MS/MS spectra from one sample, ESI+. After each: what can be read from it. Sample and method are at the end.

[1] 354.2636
79.0551 | 36
93.0711 | 22
97.0647 | 165 [C6H9O+]
99.0432 | 39
107.0860 | 31
113.0599 | 126 [C6H9O2+]
121.1017 | 20
125.0597 | 999 [C7H9O2+]
126.0630 | 90
153.0905 | 23
163.1478 | 29
205.1579 | 21
223.1693 | 646 [C14H23O2+]
224.1730 | 92
ID: Composition C20H36NO4+; not identified further. (p = 0.91). It comes off at 11.9 min.

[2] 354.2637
79.0542 | 34
81.0704 | 35
93.0695 | 22
95.0854 | 21
97.0648 | 176 [C6H9O+]
99.0441 | 29
107.0855 | 23
113.0596 | 128 [C6H9O2+]
125.0596 | 999 [C7H9O2+]
126.0630 | 71
153.0910 | 21
163.1479 | 34
205.1592 | 23
223.1692 | 593 [C14H23O2+]
224.1725 | 82
354.2636 | 26 [C20H36NO4+ (precursor)]
ID: Composition C20H36NO4+; not identified further. (p = 0.91). It comes off at 12.0 min.

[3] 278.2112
73.0277 | 56 [C3H5O2+]
81.0692 | 21 [C6H9+]
94.0645 | 54 [C6H8N+]
106.0655 | 28 [C7H8N+]
119.0731 | 28 [C8H9N+•]
120.0439 | 95 [C7H6NO+]
120.0806 | 100 [C8H10N+]
132.0802 | 62 [C9H10N+]
134.0600 | 29 [C8H8NO+]
134.0965 | 50 [C9H12N+]
138.0550 | 16 [C7H8NO2+]
139.0392 | 47
146.0962 | 52 [C10H12N+]
147.0680 | 21
147.1030 | 41
148.0768 | 19
181.0853 | 28
206.1896 | 209 [C14H24N+]
207.1941 | 35
218.1908 | 22 [C15H24N+]
232.1692 | 254 [C15H22NO+]
232.2079 | 74
233.1732 | 52
260.2010 | 19 [C17H26NO+]
276.1950 | 143
278.2110 | 999 [C17H28NO2+ (precursor)]
ID: C17H28NO2+; most likely C17H27NO2 as [M+H]+. No structure assigned. (p = 0.91). It comes off at 12.1 min.
Ranked candidates for C17H27NO2 [M+H]+: CCCCCCCCNc1ccc(C(=O)CCO)cc1 (in silico) 0.06; 4-decyl-1-methylpyridin-1-ium-3-carboxylate, CCCCCCCCCCc1cc[n+](C)cc1C(=O)[O-] 0.04; something else 0.90

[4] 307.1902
81.0699 | 22
83.0853 | 26
95.0492 | 23
95.0856 | 24
97.1012 | 20
111.0077 | 31
113.0594 | 38
121.0285 | 20
125.0597 | 34
139.0386 | 30
141.0542 | 72 [C7H9O3+]
151.0753 | 22
167.0334 | 999 [C8H7O4+]
167.1424 | 45 [C11H19O+]
168.0367 | 81
181.0854 | 45 [C10H13O3+]
185.0440 | 286
186.0480 | 22
197.0807 | 38
209.0804 | 40
251.1635 | 115 [C15H23O3+]
261.1841 | 50 [C17H25O2+]
279.1946 | 120 [C17H27O3+]
280.1979 | 23
289.1794 | 87 [C18H25O3+]
307.1896 | 984 [C18H27O4+ (precursor)]
ID: Composition C18H27O4+; not identified further. (p = 1.00). It comes off at 12.1 min.

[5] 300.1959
69.0697 | 43 [C5H9+]
83.0857 | 91 [C6H11+]
130.0650 | 98 [C9H8N+]
158.0610 | 81 [C10H8NO+]
172.0757 | 80 [C11H10NO+]
173.0832 | 100 [C11H11NO+•]
176.0708 | 769 [C10H10NO2+]
177.0742 | 87
184.0741 | 45
198.0914 | 72 [C13H12NO+]
298.2156 | 55
300.1955 | 999 [C19H26NO2+ (precursor)]
ID: C19H26NO2+; most likely C19H25NO2 as [M+H]+. No structure assigned. (p = 0.95). It comes off at 12.2 min.
Ranked candidates for C19H25NO2 [M+H]+: 1-hydroxy-3-methyl-2-[(E)-non-2-enyl]quinolin-4-one, CCCCCCC=CCc1c(C)c(=O)c2ccccc2n1O 0.48; something else 0.52

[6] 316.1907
134.0598 | 135 [C8H8NO+]
160.0754 | 30 [C10H10NO+]
188.0707 | 67 [C11H10NO2+]
189.0781 | 293 [C11H11NO2+•]
190.0819 | 36
198.0919 | 40 [C13H12NO+]
200.0699 | 51 [C12H10NO2+]
202.0857 | 74 [C12H12NO2+]
203.0910 | 38
213.0786 | 136 [C13H11NO2+•]
214.0858 | 305 [C13H12NO2+]
215.0913 | 91
226.0865 | 49
227.0934 | 109 [C14H13NO2+•]
228.1012 | 96 [C14H14NO2+]
242.1177 | 71 [C15H16NO2+]
270.1468 | 24
298.1803 | 201 [C19H24NO2+]
299.1856 | 46
316.1903 | 999 [C19H26NO3+ (precursor)]
ID: C19H26NO3+; most likely C19H25NO3 as [M+H]+. No structure assigned. (p = 0.95). It comes off at 12.5 min.

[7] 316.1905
134.0603 | 106 [C8H8NO+]
160.0755 | 26 [C10H10NO+]
188.0703 | 53 [C11H10NO2+]
189.0781 | 276 [C11H11NO2+•]
190.0819 | 40
198.0907 | 33 [C13H12NO+]
200.0701 | 59 [C12H10NO2+]
202.0860 | 69 [C12H12NO2+]
203.0921 | 38
213.0784 | 172 [C13H11NO2+•]
214.0859 | 333 [C13H12NO2+]
215.0938 | 72 [C13H13NO2+•]
226.0874 | 42
227.0936 | 122 [C14H13NO2+•]
228.1019 | 121 [C14H14NO2+]
229.1085 | 43
242.1175 | 113 [C15H16NO2+]
282.1847 | 25
298.1804 | 185 [C19H24NO2+]
299.1835 | 31
314.1712 | 128
316.1908 | 999 [C19H26NO3+ (precursor)]
ID: C19H26NO3+; most likely C19H25NO3 as [M+H]+. No structure assigned. (p = 0.95). It comes off at 12.5 min.

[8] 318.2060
79.0541 | 34
81.0702 | 42 [C6H9+]
92.0498 | 67 [C6H6N+]
93.0703 | 53 [C7H9+]
95.0492 | 34
95.0855 | 52 [C7H11+]
97.0657 | 37
107.0861 | 55 [C8H11+]
120.0443 | 999 [C7H6NO+]
121.0482 | 87
121.1007 | 62 [C9H13+]
138.0545 | 177 [C7H8NO2+]
163.1474 | 119 [C12H19+]
318.2060 | 50 [C19H28NO3+ (precursor)]
ID: Composition C19H28NO3+; not identified further. (p = 1.00). It comes off at 13.2 min.

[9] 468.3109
81.0695 | 102 [C6H9+]
85.0655 | 41 [C5H9O+]
93.0693 | 40 [C7H9+]
106.0647 | 90 [C7H8N+]
107.0857 | 48 [C8H11+]
121.1011 | 34
127.0754 | 61 [C7H11O2+]
134.0603 | 142 [C8H8NO+]
135.1172 | 68 [C10H15+]
150.0548 | 999 [C8H8NO2+]
151.0581 | 64
190.0859 | 45 [C11H12NO2+]
274.1783 | 54
432.2887 | 270 [C29H38NO2+]
433.2934 | 91
450.3005 | 330 [C29H40NO3+]
451.3036 | 87
468.3097 | 88 [C29H42NO4+ (precursor)]
ID: Composition C29H42NO4+; not identified further. (p = 0.99). It comes off at 13.2 min.

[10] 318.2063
79.0542 | 38
81.0699 | 43 [C6H9+]
92.0490 | 51 [C6H6N+]
93.0704 | 32
95.0854 | 54 [C7H11+]
97.0654 | 41 [C6H9O+]
107.0858 | 64 [C8H11+]
120.0440 | 999 [C7H6NO+]
121.0473 | 71
121.1016 | 76 [C9H13+]
138.0551 | 150 [C7H8NO2+]
163.1478 | 136 [C12H19+]
318.2044 | 72 [C19H28NO3+ (precursor)]
ID: Composition C19H28NO3+; not identified further. (p = 1.00). It comes off at 13.2 min.

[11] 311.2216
83.0852 | 54 [C6H11+]
97.1007 | 57 [C7H13+]
167.1424 | 999 [C11H19O+]
168.1465 | 74
237.1826 | 152
279.1957 | 133 [C17H27O3+]
293.2105 | 203 [C18H29O3+]
311.2213 | 66 [C18H31O4+ (precursor)]
ID: Composition C18H31O4+; not identified further. (p = 0.96). It comes off at 14.2 min.

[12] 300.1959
144.0798 | 25
160.0755 | 93 [C10H10NO+]
172.0757 | 21
174.0548 | 58 [C10H8NO2+]
174.0919 | 33 [C11H12NO+]
175.0622 | 79 [C10H9NO2+•]
188.0705 | 673 [C11H10NO2+]
189.0776 | 252 [C11H11NO2+•]
190.0804 | 28
200.0696 | 33 [C12H10NO2+]
202.0862 | 175 [C12H12NO2+]
203.0904 | 32
214.0859 | 62 [C13H12NO2+]
216.1004 | 53
230.1193 | 30
300.1954 | 999 [C19H26NO2+ (precursor)]
ID: C19H26NO2+; most likely C19H25NO2 as [M+H]+. No structure assigned. (p = 0.82). It comes off at 14.8 min.
Ranked candidates for C19H25NO2 [M+H]+: 1-hydroxy-3-methyl-2-[(E)-non-2-enyl]quinolin-4-one, CCCCCCC=CCc1c(C)c(=O)c2ccccc2n1O 0.30; CCCCCCC=CCc1[nH]c2ccccc2c(=O)c1OC (in silico) 0.05; something else 0.65

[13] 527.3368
69.0336 | 24
69.0697 | 67 [C5H9+]
81.0705 | 28
83.0858 | 291 [C6H11+]
93.0697 | 27
95.0850 | 28
97.1012 | 191 [C7H13+]
109.1008 | 20
131.0856 | 27
145.1017 | 28
167.1428 | 999 [C11H19O+]
168.1465 | 112
175.0757 | 37
203.0677 | 27
273.1853 | 22
301.1793 | 31
315.1951 | 24
343.1909 | 37
465.3348 | 43 [C31H45O3+]
483.3461 | 131 [C31H47O4+]
484.3504 | 50
491.3118 | 22
509.3257 | 195 [C32H45O5+]
510.3301 | 60
527.3358 | 381 [C32H47O6+ (precursor)]
ID: Composition C32H47O6+; not identified further. (p = 0.94). It comes off at 15.7 min.

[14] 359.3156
67.0545 | 54 [C5H7+]
69.0695 | 39 [C5H9+]
71.0856 | 122 [C5H11+]
81.0701 | 232 [C6H9+]
83.0855 | 136 [C6H11+]
85.1012 | 262 [C6H13+]
95.0856 | 477 [C7H11+]
96.0882 | 41
97.1010 | 212 [C7H13+]
99.1169 | 37 [C7H15+]
109.1011 | 260 [C8H13+]
110.1045 | 32
111.1166 | 92 [C8H15+]
113.1315 | 35
123.1172 | 125 [C9H15+]
125.1313 | 29
127.1476 | 49
137.1326 | 105 [C10H17+]
151.1467 | 34
165.1637 | 26 [C12H21+]
249.2573 | 94 [C18H33+]
250.2587 | 27
267.2680 | 832 [C18H35O+]
268.2718 | 161
285.2781 | 134 [C18H37O2+]
286.2808 | 29
341.3046 | 999 [C21H41O3+]
342.3080 | 224
ID: Level 3: C21H42O4 | [M+H]+ | MG 18:0 or isomer. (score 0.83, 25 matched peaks). It comes off at 16.3 min.

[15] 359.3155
67.0539 | 45 [C5H7+]
69.0693 | 32 [C5H9+]
71.0856 | 114 [C5H11+]
81.0704 | 174 [C6H9+]
83.0852 | 122 [C6H11+]
85.1013 | 184 [C6H13+]
95.0856 | 346 [C7H11+]
97.1010 | 171 [C7H13+]
99.1168 | 40 [C7H15+]
109.1012 | 261 [C8H13+]
111.1169 | 102 [C8H15+]
113.1316 | 36
123.1167 | 171 [C9H15+]
125.1334 | 30
137.1321 | 100 [C10H17+]
151.1494 | 28
165.1634 | 29 [C12H21+]
167.1795 | 25
249.2583 | 85 [C18H33+]
267.2687 | 819 [C18H35O+]
268.2720 | 165
285.2780 | 100 [C18H37O2+]
341.3050 | 999 [C21H41O3+]
342.3082 | 201
ID: Tentative: MG 18:0 (C21H42O4, [M+H]+). Branching and the place of the chain on the backbone are not determined. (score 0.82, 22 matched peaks). It comes off at 16.3 min.

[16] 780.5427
71.0487 | 255 [C4H7O+]
83.0485 | 196 [C5H7O+]
85.0283 | 999 [C4H5O2+]
111.0439 | 352 [C6H7O2+]
129.0545 | 822 [C6H9O3+]
135.1173 | 88 [C10H15+]
147.0647 | 527 [C6H11O4+]
153.0542 | 243 [C8H9O3+]
171.0654 | 109 [C8H11O4+]
191.1801 | 465 [C14H23+]
209.1896 | 765 [C14H25O+]
227.1998 | 662 [C14H27O2+]
228.2046 | 156
239.0905 | 270 [C12H15O5+]
245.0322 | 187 [C12H7NO5+•]
245.2099 | 352
267.1920 | 204
275.1124 | 176 [C12H19O7+]
293.1215 | 565
315.1031 | 600
471.4026 | 923 [C28H55O5+]
472.4074 | 394
493.3869 | 438
639.4440 | 138
ID: C40H78NO13+; most likely C40H74O13 as [M+NH4]+. No structure assigned. (p = 0.96). It comes off at 17.3 min.
Ranked candidates for C40H74O13 [M+NH4]+: CCCCCCCCCCCC(CC(=O)O)OC(=O)CC(CCCCCCCCCCC)OC1OC(C)C(O)C(O)C1OC1OC(C)C(O)C(O)C1O 0.43; something else 0.57

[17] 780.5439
71.0491 | 264 [C4H7O+]
83.0489 | 121 [C5H7O+]
85.0284 | 674 [C4H5O2+]
109.1002 | 102 [C8H13+]
111.0437 | 275 [C6H7O2+]
129.0546 | 674 [C6H9O3+]
147.0646 | 487 [C6H11O4+]
153.0542 | 137 [C8H9O3+]
153.1265 | 96 [C10H17O+]
171.0651 | 140 [C8H11O4+]
191.1799 | 452 [C14H23+]
209.1893 | 688 [C14H25O+]
210.1951 | 92
227.2007 | 852 [C14H27O2+]
239.0900 | 225
245.0325 | 115 [C12H7NO5+•]
245.2097 | 340
257.1016 | 123 [C12H17O6+]
267.1932 | 170
275.1132 | 228 [C12H19O7+]
293.1225 | 650 [C12H21O8+]
294.1269 | 108
315.1054 | 506
453.3906 | 198
471.4035 | 999 [C28H55O5+]
472.4085 | 292
493.3873 | 320
559.3092 | 109
ID: C40H78NO13+; most likely C40H74O13 as [M+NH4]+. No structure assigned. (p = 0.96). It comes off at 17.3 min.
Ranked candidates for C40H74O13 [M+NH4]+: CCCCCCCCCCCC(CC(=O)O)OC(=O)CC(CCCCCCCCCCC)OC1OC(C)C(O)C(O)C1OC1OC(C)C(O)C(O)C1O 0.43; something else 0.57

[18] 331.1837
191.0634 | 183 [C10H11N2S+]
192.0702 | 53
205.0421 | 48 [C10H9N2OS+]
206.0500 | 174 [C10H10N2OS+•]
219.0579 | 426 [C11H11N2OS+]
220.0668 | 431 [C11H12N2OS+•]
233.0751 | 58 [C12H13N2OS+]
245.0749 | 180 [C13H13N2OS+]
246.0800 | 78
331.1835 | 999 [C19H27N2OS+ (precursor)]
ID: Tentative composition C19H27N2OS+. (p = 0.65). It comes off at 17.4 min.

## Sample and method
Source: Burkholderia
MS platform: impact
Preparation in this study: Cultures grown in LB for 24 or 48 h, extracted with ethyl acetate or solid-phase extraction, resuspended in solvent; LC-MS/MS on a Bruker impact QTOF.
Sample metadata: extract: solid-phase extraction; medium: LB; time: 24 h; strain: Burkholderia multivorans CF-1
Project: Burkholderia trimethoprim LB
